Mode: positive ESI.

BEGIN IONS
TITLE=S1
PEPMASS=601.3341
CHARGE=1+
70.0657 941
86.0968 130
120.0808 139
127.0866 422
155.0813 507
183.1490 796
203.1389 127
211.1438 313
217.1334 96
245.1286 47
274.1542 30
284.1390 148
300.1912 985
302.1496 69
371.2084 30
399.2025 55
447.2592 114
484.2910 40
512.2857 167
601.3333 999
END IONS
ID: C30H45N6O7+; most likely C30H44N6O7 as [M+H]+. No structure assigned. Confidence 0.99. CE 25.
Peak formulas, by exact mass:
70.0657 C4H8N+
86.0968 C5H12N+
120.0808 C8H10N+
127.0866 C6H11N2O+
155.0813 C7H11N2O2+
183.1490 C10H19N2O+
203.1389 C9H19N2O3+
211.1438 C11H19N2O2+
217.1334 C13H17N2O+
245.1286 C14H17N2O2+
284.1390 C16H18N3O2+
300.1912 C14H26N3O4+
302.1496 C16H20N3O3+
399.2025 C21H27N4O4+
447.2592 C23H35N4O5+
484.2910 C26H38N5O4+
512.2857 C27H38N5O5+
601.3333 C30H45N6O7+ precursor
Candidates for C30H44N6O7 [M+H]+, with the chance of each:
CC(C)CC(NC(=O)C1CCCN1C(=O)C(Cc1ccccc1)NC(=O)C1CCCN1C(=O)CN)C(=O)NC(C)C(=O)O (in silico) (0.08)
CCC(C)C(NC(=O)C1CCCN1C(=O)C(Cc1ccccc1)NC(=O)C1CCCN1C(=O)CN)C(=O)NC(C)C(=O)O (in silico) (0.04)
not listed (0.88)

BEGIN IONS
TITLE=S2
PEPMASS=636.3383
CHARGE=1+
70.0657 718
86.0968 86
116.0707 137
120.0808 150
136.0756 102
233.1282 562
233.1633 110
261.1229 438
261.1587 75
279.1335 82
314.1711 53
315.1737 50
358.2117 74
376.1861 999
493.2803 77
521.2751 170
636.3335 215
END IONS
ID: C34H46N5O7+; most likely C34H45N5O7 as [M+H]+. No structure assigned. Confidence 0.98. CE 25.
Peak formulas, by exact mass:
70.0657 C4H8N+
86.0968 C5H12N+
116.0707 C5H10NO2+
120.0808 C8H10N+
136.0756 C8H10NO+
233.1282 C13H17N2O2+
261.1229 C14H17N2O3+
279.1335 C14H19N2O4+
314.1711 C14H24N3O5+
315.1737 C23H23O+
358.2117 C20H28N3O3+
376.1861 C19H26N3O5+
493.2803 C28H37N4O4+
521.2751 C29H37N4O5+
636.3335 C34H46N5O7+ precursor
Candidates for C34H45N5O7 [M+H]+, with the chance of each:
CCC(C)C(NC(=O)C(N)Cc1ccccc1)C(=O)N1CCCC1C(=O)NC(Cc1ccc(O)cc1)C(=O)N1CCCC1C(=O)O (in silico) (0.07)
CC(C)CC(NC(=O)C(N)Cc1ccccc1)C(=O)N1CCCC1C(=O)NC(Cc1ccc(O)cc1)C(=O)N1CCCC1C(=O)O (in silico) (0.03)
not listed (0.90)

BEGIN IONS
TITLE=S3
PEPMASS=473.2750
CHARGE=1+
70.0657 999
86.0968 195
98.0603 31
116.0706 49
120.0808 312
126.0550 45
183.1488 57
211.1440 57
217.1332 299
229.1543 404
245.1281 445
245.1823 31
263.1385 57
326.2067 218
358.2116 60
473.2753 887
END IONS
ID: C25H37N4O5+; most likely C25H36N4O5 as [M+H]+. No structure assigned. Class: Polypeptides. Confidence 0.91. CE 25.
Peak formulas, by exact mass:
70.0657 C4H8N+
86.0968 C5H12N+
116.0706 C5H10NO2+
120.0808 C8H10N+
126.0550 C6H8NO2+
183.1488 C10H19N2O+
211.1440 C11H19N2O2+
217.1332 C13H17N2O+
229.1543 C11H21N2O3+
245.1281 C14H17N2O2+
263.1385 C14H19N2O3+
326.2067 C16H28N3O4+
358.2116 C20H28N3O3+
473.2753 C25H37N4O5+ precursor
Candidates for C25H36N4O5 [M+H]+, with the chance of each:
CCC(C)C(NC(=O)C1CCCN1C(=O)C(Cc1ccccc1)NC(=O)C1CCCN1)C(=O)O (in silico) (0.16)
CC(C)CC(NC(=O)C1CCCN1C(=O)C(Cc1ccccc1)NC(=O)C1CCCN1)C(=O)O (in silico) (0.05)
not listed (0.79)

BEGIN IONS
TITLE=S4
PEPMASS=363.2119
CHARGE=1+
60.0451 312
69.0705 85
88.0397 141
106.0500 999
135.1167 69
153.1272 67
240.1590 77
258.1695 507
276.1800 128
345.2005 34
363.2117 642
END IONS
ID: C16H31N2O7+; most likely C16H30N2O7 as [M+H]+. No structure assigned. Confidence 0.95. CE 25.
Peak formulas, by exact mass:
60.0451 C2H6NO+
69.0705 C5H9+
88.0397 C3H6NO2+
106.0500 C3H8NO3+
135.1167 C10H15+
153.1272 C10H17O+
240.1590 C13H22NO3+
258.1695 C13H24NO4+
276.1800 C13H26NO5+
363.2117 C16H31N2O7+ precursor

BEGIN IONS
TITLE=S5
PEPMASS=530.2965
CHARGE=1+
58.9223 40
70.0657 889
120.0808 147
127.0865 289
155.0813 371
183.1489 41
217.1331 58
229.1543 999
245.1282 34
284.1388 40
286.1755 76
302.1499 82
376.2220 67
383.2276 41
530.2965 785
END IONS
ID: C27H40N5O6+; most likely C27H39N5O6 as [M+H]+. No structure assigned. Confidence 0.98. CE 25.
Peak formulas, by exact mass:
70.0657 C4H8N+
120.0808 C8H10N+
127.0865 C6H11N2O+
155.0813 C7H11N2O2+
183.1489 C10H19N2O+
217.1331 C13H17N2O+
229.1543 C11H21N2O3+
284.1388 C16H18N3O2+
286.1755 C13H24N3O4+
302.1499 C16H20N3O3+
530.2965 C27H40N5O6+ precursor
Candidates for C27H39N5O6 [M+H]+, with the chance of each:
CCC(C)C(NC(=O)C1CCCN1C(=O)C(Cc1ccccc1)NC(=O)C1CCCN1C(=O)CN)C(=O)O (0.49)
CC(C)CC(NC(=O)C1CCCN1C(=O)C(Cc1ccccc1)NC(=O)C1CCCN1C(=O)CN)C(=O)O (0.21)
not listed (0.30)

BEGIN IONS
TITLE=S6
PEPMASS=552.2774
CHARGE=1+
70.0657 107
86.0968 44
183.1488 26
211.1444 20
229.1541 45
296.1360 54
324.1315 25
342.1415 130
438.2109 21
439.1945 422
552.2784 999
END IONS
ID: C27H39N5NaO6+; most likely C27H39N5O6 as [M+Na]+. No structure assigned. Confidence 0.96. CE 25.
Peak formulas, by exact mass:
70.0657 C4H8N+
86.0968 C5H12N+
183.1488 C10H19N2O+
211.1444 C11H19N2O2+
229.1541 C11H21N2O3+
296.1360 C12H18N5O4+
324.1315 C16H19N3NaO3+
342.1415 C13H20N5O6+
438.2109 C21H29N5NaO4+
439.1945 C21H28N4NaO5+
552.2784 C27H39N5NaO6+ precursor
Candidates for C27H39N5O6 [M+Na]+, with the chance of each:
CCC(C)C(NC(=O)C1CCCN1C(=O)C(Cc1ccccc1)NC(=O)CNC(=O)C1CCCN1)C(=O)O (in silico) (0.07)
CCC(C)C(NC(=O)C1CCCN1C(=O)C(Cc1ccccc1)NC(=O)C1CCCN1C(=O)CN)C(=O)O (0.04)
CC(C)CC(NC(=O)C1CCCN1C(=O)C(Cc1ccccc1)NC(=O)CNC(=O)C1CCCN1)C(=O)O (in silico) (0.03)
not listed (0.86)

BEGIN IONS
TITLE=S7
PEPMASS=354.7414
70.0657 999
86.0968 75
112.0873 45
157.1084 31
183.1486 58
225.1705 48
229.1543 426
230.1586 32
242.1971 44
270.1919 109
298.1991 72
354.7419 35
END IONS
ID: No confident match or formula. CE 25.

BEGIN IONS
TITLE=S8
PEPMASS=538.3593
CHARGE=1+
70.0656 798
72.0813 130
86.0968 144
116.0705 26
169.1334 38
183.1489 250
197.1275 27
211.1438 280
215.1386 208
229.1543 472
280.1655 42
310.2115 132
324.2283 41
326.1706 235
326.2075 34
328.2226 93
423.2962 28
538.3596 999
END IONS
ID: C27H48N5O6+; most likely C27H47N5O6 as [M+H]+. No structure assigned. Confidence 0.95. CE 25.
Peak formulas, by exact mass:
70.0656 C4H8N+
72.0813 C4H10N+
86.0968 C5H12N+
169.1334 C9H17N2O+
183.1489 C10H19N2O+
211.1438 C11H19N2O2+
215.1386 C10H19N2O3+
229.1543 C11H21N2O3+
280.1655 C14H22N3O3+
324.2283 C17H30N3O3+
326.1706 C15H24N3O5+
326.2075 C16H28N3O4+
328.2226 C16H30N3O4+
538.3596 C27H48N5O6+ precursor

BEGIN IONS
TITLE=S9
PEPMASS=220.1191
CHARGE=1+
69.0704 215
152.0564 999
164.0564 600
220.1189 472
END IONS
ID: C10H14N5O+; most likely C10H13N5O as [M+H]+. No structure assigned. Confidence 0.97. CE 25.
Peak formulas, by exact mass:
69.0704 C5H9+
152.0564 C5H6N5O+
164.0564 C6H6N5O+
220.1189 C10H14N5O+ precursor
Candidates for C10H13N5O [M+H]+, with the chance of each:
8-oxo-isopentenyladenine, CC(C)=CCNc1ncnc2[nH]c(=O)[nH]c12 (0.42)
6-(3-methylbut-2-enylimino)-3,5-dihydropurin-2-one, CC(C)=CCN=C1NC(=O)NC2=NC=NC21 (0.18)
not listed (0.40)

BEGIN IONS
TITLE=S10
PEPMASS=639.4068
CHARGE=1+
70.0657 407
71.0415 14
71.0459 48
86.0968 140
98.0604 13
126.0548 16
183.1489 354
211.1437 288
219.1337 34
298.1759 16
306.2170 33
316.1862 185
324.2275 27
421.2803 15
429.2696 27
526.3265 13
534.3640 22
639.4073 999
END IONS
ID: C31H55N6O8+; most likely C31H54N6O8 as [M+H]+. No structure assigned. Confidence 0.95. CE 25.
Peak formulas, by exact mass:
70.0657 C4H8N+
86.0968 C5H12N+
183.1489 C10H19N2O+
211.1437 C11H19N2O2+
219.1337 C9H19N2O4+
306.2170 C17H28N3O2+
316.1862 C14H26N3O5+
324.2275 C17H30N3O3+
534.3640 C28H48N5O5+
639.4073 C31H55N6O8+ precursor

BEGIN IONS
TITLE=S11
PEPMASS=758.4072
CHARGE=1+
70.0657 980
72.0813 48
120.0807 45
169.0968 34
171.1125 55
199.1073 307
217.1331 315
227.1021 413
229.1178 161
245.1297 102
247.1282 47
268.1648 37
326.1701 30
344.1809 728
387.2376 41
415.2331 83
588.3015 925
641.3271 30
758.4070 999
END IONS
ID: C37H56N7O10+; most likely C37H55N7O10 as [M+H]+. No structure assigned. Confidence 0.97. CE 25.
Peak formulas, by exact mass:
70.0657 C4H8N+
72.0813 C4H10N+
120.0807 C8H10N+
171.1125 C8H15N2O2+
199.1073 C9H15N2O3+
217.1331 C13H17N2O+
227.1021 C10H15N2O4+
229.1178 C10H17N2O4+
247.1282 C10H19N2O5+
344.1809 C15H26N3O6+
387.2376 C20H35O7+
588.3015 C29H42N5O8+
758.4070 C37H56N7O10+ precursor
Candidates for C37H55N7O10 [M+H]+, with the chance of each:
CC(NC(=O)C(N)C(C)C)C(=O)N1CCCC1C(=O)NC(Cc1ccccc1)C(=O)N1CCCC1C(=O)NC(CCC(=O)O)C(=O)NC(C(=O)O)C(C)C (in silico) (0.19)
not listed (0.81)

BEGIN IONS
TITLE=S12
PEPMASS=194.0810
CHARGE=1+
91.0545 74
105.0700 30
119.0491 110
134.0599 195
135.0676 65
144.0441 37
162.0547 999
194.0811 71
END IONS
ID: Composition C10H12NO3+; not identified further. Confidence 1.00. CE 25.
Peak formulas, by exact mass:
91.0545 C7H7+
119.0491 C8H7O+
134.0599 C8H8NO+
162.0547 C9H8NO2+
194.0811 C10H12NO3+ precursor
